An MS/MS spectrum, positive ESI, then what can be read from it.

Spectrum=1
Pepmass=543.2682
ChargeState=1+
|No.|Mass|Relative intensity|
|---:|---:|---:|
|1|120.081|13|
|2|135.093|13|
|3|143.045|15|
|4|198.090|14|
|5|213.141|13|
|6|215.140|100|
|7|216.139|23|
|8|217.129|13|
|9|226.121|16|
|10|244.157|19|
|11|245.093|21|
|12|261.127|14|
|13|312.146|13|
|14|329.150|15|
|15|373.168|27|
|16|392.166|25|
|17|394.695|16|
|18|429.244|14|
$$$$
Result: Ion formula C24H39N4O10+; adduct and structure open. Another ion of the same compound would help confirm this. Elutes at 2.0 min.
Peak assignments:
- 120.081 C8H10N+
- 135.093 C8H11N2+
- 143.045 C5H7N2O3+
- 213.141 C14H17N2+
- 215.140 C10H19N2O3+
- 216.139 C14H18NO+
- 217.129 C8H17N4O3+
- 245.093 C13H13N2O3+
- 261.127 C19H17O+
- 312.146 C15H22NO6+

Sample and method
Source: Pseudomonas aeruginosa
MS platform: microTOF LC
Sample: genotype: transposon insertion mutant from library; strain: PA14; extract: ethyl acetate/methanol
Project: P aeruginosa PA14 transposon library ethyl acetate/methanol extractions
Tags: proteomics
